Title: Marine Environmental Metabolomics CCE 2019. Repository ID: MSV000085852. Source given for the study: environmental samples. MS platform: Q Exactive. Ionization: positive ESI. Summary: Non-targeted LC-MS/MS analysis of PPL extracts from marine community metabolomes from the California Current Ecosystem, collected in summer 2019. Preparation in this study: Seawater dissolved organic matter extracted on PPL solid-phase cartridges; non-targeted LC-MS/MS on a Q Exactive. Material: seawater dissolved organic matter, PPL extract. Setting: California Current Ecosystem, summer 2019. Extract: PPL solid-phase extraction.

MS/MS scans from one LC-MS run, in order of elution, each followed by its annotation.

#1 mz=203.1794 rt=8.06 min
81.0705 , 25 [C6H9+]; 93.0704 , 13 [C7H9+]; 95.0860 , 50 [C7H11+]; 105.0703 , 25 [C8H9+ loss of C7H14]; 107.0859 , 29 [C8H11+ loss of C7H12]; 109.1016 , 40 [C8H13+ loss of C7H10]; 111.0444 , 25; 119.0858 , 34 [C9H11+ loss of C6H12]; 121.1014 , 26 [C9H13+ loss of C6H10]; 133.1013 , 54 [C10H13+ loss of C5H10]; 147.1169 , 55 [C11H15+ loss of C4H8]; 149.0961 , 11; 161.1325 , 24 [C12H17+ loss of C3H6]; 203.1795 , 100 [C15H23+ (precursor)]
Assignment: Composition C15H23+; not identified further.

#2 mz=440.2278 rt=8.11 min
81.0706 , 54 [C6H9+]; 285.1488 , 54; 299.1647 , 49 [C19H23O3+]; 313.1436 , 60 [C19H21O4+]; 327.1594 , 66 [C20H23O4+]; 331.1544 , 47 [C19H23O5+]; 345.1703 , 73 [C20H25O5+ loss of C2H9NO3]; 373.1648 , 85 [C21H25O6+ loss of CH9NO2]; 377.1965 , 52 [C21H29O6+ loss of CH5NO2]; 387.1768 , 48; 391.1280 , 42; 391.1794 , 83; 405.1922 , 100 [C22H29O7+ loss of H2O + NH3]; 423.2068 , 78
Assignment: Ion C22H34NO8+, likely [M+NH4]+ of C22H30O8; structure open.

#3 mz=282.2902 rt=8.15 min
75.0924 , 26 [C3H11N2+]; 79.0548 , 4 [C6H7+]; 81.0705 , 68 [C6H9+]; 84.0814 , 9 [C5H10N+]; 89.1079 , 2; 95.0860 , 24 [C7H11+]; 112.1124 , 35 [C7H14N+]; 129.1388 , 23 [C7H17N2+]; 137.1326 , 6 [C10H17+]; 146.1653 , 16 [C7H20N3+]; 208.2058 , 2; 211.2169 , 33 [C13H27N2+ loss of C4H9N]; 265.2636 , 5 [C17H33N2+ loss of NH3]; 282.2904 , 100 [C17H36N3+ (precursor)]
Assignment: Ion C17H36N3+, likely [M+H]+ of C17H35N3; structure open.
Structure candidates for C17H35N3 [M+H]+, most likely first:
CC(C)=CCCC(C)=CCNCCCNCCCCN (in silico), p=8%
CC(C)=CCCC(C)=CCNCCCCNCCCN (in silico), p=6%
other, p=86%

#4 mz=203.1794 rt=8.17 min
81.0705 , 30 [C6H9+]; 83.0861 , 92 [C6H11+]; 95.0860 , 53 [C7H11+]; 105.0702 , 27 [C8H9+ loss of C7H14]; 107.0859 , 27 [C8H11+ loss of C7H12]; 109.1015 , 39 [C8H13+ loss of C7H10]; 111.0808 , 69; 119.0857 , 36 [C9H11+ loss of C6H12]; 133.1013 , 51 [C10H13+ loss of C5H10]; 139.0753 , 35; 147.1168 , 55 [C11H15+ loss of C4H8]; 157.0862 , 32; 189.1121 , 56; 203.1794 , 100 [C15H23+ (precursor)]
Assignment: Composition C15H23+; not identified further.

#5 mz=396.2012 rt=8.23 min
93.0704 , 39 [C7H9+]; 95.0860 , 62 [C7H11+]; 107.0858 , 42 [C8H11+]; 245.1171 , 50 [C15H17O3+]; 287.1646 , 45 [C18H23O3+]; 301.1438 , 65 [C18H21O4+ loss of C2H9NO3]; 319.1547 , 54 [C18H23O5+ loss of C2H7NO2]; 329.1385 , 39 [C19H21O5+ loss of CH9NO2]; 333.1702 , 100 [C19H25O5+ loss of CH5NO2]; 347.1492 , 59 [C19H23O6+ loss of CH7NO]; 360.2009 , 41; 361.1643 , 64 [C20H25O6+ loss of H2O + NH3]; 361.2016 , 52; 379.1737 , 65
Assignment: Composition C20H30NO7+; not identified further.
